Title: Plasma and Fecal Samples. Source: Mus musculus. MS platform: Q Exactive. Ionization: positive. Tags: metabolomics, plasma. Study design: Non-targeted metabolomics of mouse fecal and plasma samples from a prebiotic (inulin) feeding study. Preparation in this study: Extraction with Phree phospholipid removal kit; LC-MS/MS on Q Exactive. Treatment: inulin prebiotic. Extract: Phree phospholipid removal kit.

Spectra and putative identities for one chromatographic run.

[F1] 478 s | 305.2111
119.086 198 (C9H11+)
131.086 157 (C10H11+)
133.101 222 (C10H13+)
145.101 164 (C11H13+)
147.081 144 (C10H11O+)
149.096 125 (C10H13O+)
161.096 208 (C11H13O+)
245.190 258 (C17H25O+)
273.185 999 (C18H25O2+)
305.210 237 (C19H29O3+ precursor)
Interpretation: Ion formula C19H29O3+; adduct and structure open. Confidence 1.00.

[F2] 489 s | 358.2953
79.055 435 (C6H7+)
81.071 999 (C6H9+)
93.071 781 (C7H9+)
95.086 648 (C7H11+)
97.065 717 (C6H9O+)
105.070 438 (C8H9+)
107.086 585 (C8H11+)
109.065 643 (C7H9O+)
121.102 534 (C9H13+)
193.123 617 (C12H17O2+)
Interpretation: Ion formula C20H40NO4+; adduct and structure open. Confidence 0.93.

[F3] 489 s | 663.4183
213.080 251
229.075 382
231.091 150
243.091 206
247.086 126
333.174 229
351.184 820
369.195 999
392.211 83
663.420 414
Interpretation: Not annotated.

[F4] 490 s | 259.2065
105.070 489 (C8H9+)
131.086 161 (C10H11+)
147.117 271 (C11H15+)
159.117 167 (C12H15+)
161.133 693 (C12H17+)
171.117 169 (C13H15+)
173.133 221 (C13H17+)
185.133 195 (C14H17+)
241.195 446 (C18H25+)
259.206 999 (C18H27O+ precursor)
Interpretation: Ion formula C18H27O+; adduct and structure open. Likely class: Fatty Acyls. Confidence 1.00.

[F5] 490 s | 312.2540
79.055 182 (C6H7+)
81.071 525 (C6H9+)
83.086 188 (C6H11+)
93.070 280 (C7H9+)
95.086 298 (C7H11+)
107.086 202 (C8H11+)
109.102 271 (C8H13+)
277.216 350 (C18H29O2+)
292.227 190
294.243 999 (C18H32NO2+)
Interpretation: Ion formula C18H34NO3+; adduct and structure open. Confidence 1.00.

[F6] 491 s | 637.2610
189.053 151 (C9H10NaO3+)
215.068 118 (C11H12NaO3+)
216.076 169 (C11H13NaO3+•)
229.084 65 (C12H14NaO3+)
232.071 51 (C11H13NaO4+•)
233.079 71 (C11H14NaO4+)
413.158 89 (C21H26NaO7+)
427.173 201 (C22H28NaO7+)
443.168 96 (C22H28NaO8+)
637.261 999 (C33H42NaO11+ precursor)
Interpretation: Likely formula C33H42O11 ([M+Na]+, ion C33H42NaO11+). Confidence 0.96.

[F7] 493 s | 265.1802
93.070 400 (C7H9+)
109.102 991 (C8H13+)
121.065 386 (C8H9O+)
131.086 460 (C10H11+)
135.081 390 (C9H11O+)
145.101 401 (C11H13+)
187.148 808 (C14H19+)
229.159 467 (C16H21O+)
247.169 999 (C16H23O2+)
265.180 694 (C16H25O3+ precursor)
Interpretation: Ion formula C16H25O3+; adduct and structure open. Confidence 1.00.

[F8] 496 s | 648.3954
97.102 395 (C7H13+)
125.096 578 (C8H13O+)
189.112 543 (C9H17O4+)
227.128 999 (C12H19O4+)
245.138 704 (C12H21O5+)
369.227 606 (C20H33O6+)
387.238 475 (C20H35O7+)
443.265 335 (C23H39O8+)
471.259 367 (C24H39O9+)
613.359 333 (C32H53O11+)
Interpretation: Likely formula C32H54O12 ([M+NH4]+, ion C32H58NO12+). Confidence 0.94.

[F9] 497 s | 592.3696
97.102 560 (C7H13+)
125.096 912 (C8H13O+)
171.102 324 (C9H15O3+)
189.112 857 (C9H17O4+)
227.128 999 (C12H19O4+)
369.227 525 (C20H33O6+)
387.238 726 (C20H35O7+)
415.233 367 (C21H35O8+)
539.322 370 (C29H47O9+)
557.332 279 (C29H49O10+)
Interpretation: Likely formula C29H50O11 ([M+NH4]+, ion C29H54NO11+). Confidence 1.00.

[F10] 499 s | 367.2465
81.071 44 (C6H9+)
95.086 34 (C7H11+)
97.102 47 (C7H13+)
99.081 53
107.086 38 (C8H11+)
125.096 45 (C8H13O+)
275.201 117 (C18H27O2+)
293.211 214 (C18H29O3+)
349.236 61
367.246 999 (C21H35O5+ precursor)
Interpretation: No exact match. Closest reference: FA 18:2;O3 ([M+H-H2O]+ 311.2217), shifted by +56.0262 (+C3H4O). That gives C21H35O5+. Treat the relationship as a lead only.

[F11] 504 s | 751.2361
103.055 159 (C8H7+)
131.049 999 (C9H7O+)
145.029 106 (C9H5O2+)
147.044 113 (C9H7O2+)
161.060 244 (C10H9O2+)
163.075 303 (C10H11O2+)
177.055 460 (C10H9O3+)
185.057 167 (C10H10NaO2+)
201.052 122 (C10H10NaO3+)
557.179 170 (C30H30NaO9+)
Interpretation: Likely formula C40H40O13 ([M+Na]+, ion C40H40NaO13+). Confidence 0.92.
Structure candidates for C40H40O13 [M+Na]+, most likely first: COc1cc(C=CC(=O)OCC=Cc2ccc(OC(COC(=O)C=Cc3ccc(O)c(OC)c3)C(O)c3ccc(O)c(OC)c3)c(OC)c2)ccc1O (in silico): 0.19; not listed: 0.81

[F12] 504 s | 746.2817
103.055 43 (C8H7+)
131.049 317 (C9H7O+)
133.065 46 (C9H9O+)
145.029 209 (C9H5O2+)
147.044 104 (C9H7O2+)
161.060 183 (C10H9O2+)
163.075 161 (C10H11O2+)
177.055 999 (C10H9O3+)
291.102 151 (C19H15O3+)
485.160 50 (C29H25O7+)
Interpretation: Likely formula C40H40O13 ([M+NH4]+, ion C40H44NO13+). Confidence 0.99.
Structure candidates for C40H40O13 [M+NH4]+, most likely first: COc1cc(C=CC(=O)OCC=Cc2ccc(OC(COC(=O)C=Cc3ccc(O)c(OC)c3)C(O)c3ccc(O)c(OC)c3)c(OC)c2)ccc1O (in silico): 0.22; not listed: 0.78

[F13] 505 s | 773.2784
189.052 184 (C9H10NaO3+)
205.048 71 (C9H10NaO4+)
215.068 197 (C11H12NaO3+)
216.076 264 (C11H13NaO3+•)
229.084 108 (C12H14NaO3+)
232.071 139 (C11H13NaO4+•)
233.079 77 (C11H14NaO4+)
549.173 62 (C28H30NaO10+)
563.189 173 (C29H32NaO10+)
773.278 999 (C40H46NaO14+ precursor)
Interpretation: Likely formula C40H46O14 ([M+Na]+, ion C40H46NaO14+). Confidence 0.91.

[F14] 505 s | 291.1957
123.081 130 (C8H11O+)
135.081 129 (C9H11O+)
145.101 116 (C11H13+)
147.081 226 (C10H11O+)
161.096 119 (C11H13O+)
163.075 88 (C10H11O2+)
163.112 130 (C11H15O+)
245.190 109 (C17H25O+)
273.185 999 (C18H25O2+)
291.195 253 (C18H27O3+ precursor)
Interpretation: Ion formula C18H27O3+; adduct and structure open. Confidence 1.00.

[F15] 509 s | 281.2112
81.071 86 (C6H9+)
93.070 95 (C7H9+)
95.050 87 (C6H7O+)
95.086 92 (C7H11+)
99.081 172 (C6H11O+)
109.102 109 (C8H13+)
137.096 120 (C9H13O+)
151.112 353 (C10H15O+)
263.201 666 (C17H27O2+)
281.211 999 (C17H29O3+ precursor)
Interpretation: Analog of FA 18:2;O; mass difference -16.0313, -CH4. That gives C17H28O3 ([M+H]+). The link is tentative.

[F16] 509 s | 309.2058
81.072 239
93.072 241
95.088 299
99.083 250
107.088 260
133.103 250
193.122 604 (C12H17O2+)
273.185 657 (C18H25O2+)
291.195 999 (C18H27O3+)
309.205 386 (C18H29O4+ precursor)
Interpretation: Ion formula C18H29O4+; adduct and structure open. Confidence 0.98.

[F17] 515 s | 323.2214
79.055 644 (C6H7+)
81.071 890 (C6H9+)
93.070 999 (C7H9+)
95.086 699 (C7H11+)
107.086 824 (C8H11+)
119.086 380 (C9H11+)
121.102 787 (C9H13+)
135.117 685 (C10H15+)
149.133 339 (C11H17+)
323.219 358 (C19H31O4+ precursor)
Interpretation: Ion formula C19H31O4+; adduct and structure open. Confidence 1.00.

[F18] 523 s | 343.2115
95.086 770 (C7H11+)
97.102 351 (C7H13+)
109.102 999 (C8H13+)
125.096 532 (C8H13O+)
135.117 329 (C10H15+)
155.107 499 (C9H15O2+)
163.112 556 (C11H15O+)
189.112 626 (C9H17O4+)
227.128 996 (C12H19O4+)
325.201 384 (C18H29O5+)
Interpretation: Ion formula C18H31O6+; adduct and structure open. Confidence 0.96.

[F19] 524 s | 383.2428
107.086 184 (C8H11+)
109.102 166 (C8H13+)
125.096 132 (C8H13O+)
135.081 120 (C9H11O+)
165.091 548 (C10H13O2+)
171.102 226 (C9H15O3+)
245.190 224 (C17H25O+)
263.201 116 (C17H27O2+)
291.195 999 (C18H27O3+)
365.232 295 (C21H33O5+)
Interpretation: The ion is best explained as C21H35O6+.

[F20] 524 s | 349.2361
79.055 378 (C6H7+)
81.071 218 (C6H9+)
93.070 316 (C7H9+)
107.086 458 (C8H11+)
109.102 221 (C8H13+)
133.101 214 (C10H13+)
149.096 417 (C10H13O+)
247.169 634
275.201 394 (C18H27O2+)
349.236 999 (C21H33O4+ precursor)
Interpretation: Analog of FA 18:4;O; mass difference +56.0262, +C3H4O. So [M+H]+ of C21H32O4. Treat the relationship as a lead only.

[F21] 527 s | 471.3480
95.086 306 (C7H11+)
107.086 304 (C8H11+)
109.102 216 (C8H13+)
137.133 218 (C10H17+)
155.143 282 (C10H19O+)
275.164 202 (C17H23O3+)
277.180 212 (C17H25O3+)
435.326 226 (C30H43O2+)
453.337 794 (C30H45O3+)
471.348 999 (C30H47O4+ precursor)
Interpretation: Ion formula C30H47O4+; adduct and structure open. Confidence 1.00.

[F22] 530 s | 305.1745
83.086 90 (C6H11+)
91.055 85 (C7H7+)
95.050 112 (C6H7O+)
95.086 85 (C7H11+)
109.065 282 (C7H9O+)
145.101 142 (C11H13+)
175.076 999 (C11H11O2+)
231.138 113 (C15H19O2+)
287.164 490 (C18H23O3+)
305.174 218 (C18H25O4+ precursor)
Interpretation: Ion formula C18H25O4+; adduct and structure open. Confidence 1.00.

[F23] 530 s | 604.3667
97.102 269 (C7H13+)
109.102 209 (C8H13+)
125.096 423 (C8H13O+)
189.112 416 (C9H17O4+)
213.112 363 (C11H17O4+)
227.128 999 (C12H19O4+)
383.206 281 (C20H31O7+)
399.238 488 (C21H35O7+)
413.254 230 (C22H37O7+)
569.332 450 (C30H49O10+)
Interpretation: Likely formula C30H50O11 ([M+NH4]+, ion C30H54NO11+). Likely class: Glycerolipids. Confidence 0.96.

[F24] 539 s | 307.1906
81.071 132 (C6H9+)
95.086 120 (C7H11+)
105.070 132 (C8H9+)
123.081 358 (C8H11O+)
151.076 158 (C9H11O2+)
163.075 273 (C10H11O2+)
165.091 125 (C10H13O2+)
219.138 999 (C14H19O2+)
289.180 329 (C18H25O3+)
307.190 117 (C18H27O4+ precursor)
Interpretation: Ion formula C18H27O4+; adduct and structure open. Confidence 1.00.

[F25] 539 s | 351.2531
81.071 502 (C6H9+)
93.070 511 (C7H9+)
95.086 395 (C7H11+)
107.086 385 (C8H11+)
121.102 412 (C9H13+)
135.117 457 (C10H15+)
179.143 767 (C12H19O+)
259.206 452 (C18H27O+)
277.216 446 (C18H29O2+)
351.252 999 (C21H35O4+ precursor)
Interpretation: Ion formula C21H35O4+; adduct and structure open. Confidence 1.00.

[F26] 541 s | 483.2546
81.071 45 (C6H9+)
95.086 50 (C7H11+)
97.102 55 (C7H13+)
109.102 37 (C8H13+)
125.096 90 (C8H13O+)
189.112 39 (C9H17O4+)
225.110 241 (C10H18NaO4+)
281.136 209 (C13H22NaO5+)
311.258 76 (C19H35O3+)
483.255 999 (C23H40NaO9+ precursor)
Interpretation: Likely formula C23H40O9 ([M+Na]+, ion C23H40NaO9+). Confidence 0.97.

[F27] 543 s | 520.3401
81.071 55 (C6H9+)
86.097 184 (C5H12N+)
95.086 44 (C7H11+)
104.108 799 (C5H14NO+)
109.102 41 (C8H13+)
125.000 74 (C2H6O4P+)
184.074 999 (C5H15NO4P+)
502.327 107
520.346 281 (C26H51NO7P+ precursor)
Interpretation: Fragments are those of a lysophosphatidylcholine. Mass fits LPC 18:2, C26H50NO7P, as [M+H]+.

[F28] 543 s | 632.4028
97.102 342 (C7H13+)
125.096 496 (C8H13O+)
165.128 156 (C11H17O+)
189.112 464 (C9H17O4+)
227.128 999 (C12H19O4+)
245.138 177 (C12H21O5+)
397.222 193 (C21H33O7+)
409.259 536 (C23H37O6+)
415.233 410 (C21H35O8+)
579.353 217 (C32H51O9+)
Interpretation: Likely formula C32H54O11 ([M+NH4]+, ion C32H58NO11+). Confidence 0.95.

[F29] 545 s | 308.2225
80.050 59 (C5H6N+)
99.081 108 (C6H11O+)
107.086 56 (C8H11+)
125.096 56 (C8H13O+)
164.107 229 (C10H14NO+)
192.138 999 (C12H18NO+)
290.211 373 (C18H28NO2+)
308.222 132 (C18H30NO3+ precursor)
Interpretation: Likely formula C18H29NO3 ([M+H]+, ion C18H30NO3+). Confidence 0.97.
Structure candidates for C18H29NO3 [M+H]+, most likely first: CCCCCc1ccc(C(=O)CCCCCCCC(=O)O)[nH]1 (in silico): 0.18; not listed: 0.82

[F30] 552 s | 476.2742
81.071 97 (C6H9+)
95.086 104 (C7H11+)
109.101 92 (C8H13+)
120.966 84
195.003 85 (C3H9NaO6P+)
266.247 141
296.259 93
313.274 282 (C19H37O3+)
415.222 248 (C19H37NaO6P+)
433.233 999 (C19H39NaO7P+)
Interpretation: Tentative: LPE 16:0 (C21H44NO7P, [M+Na]+).
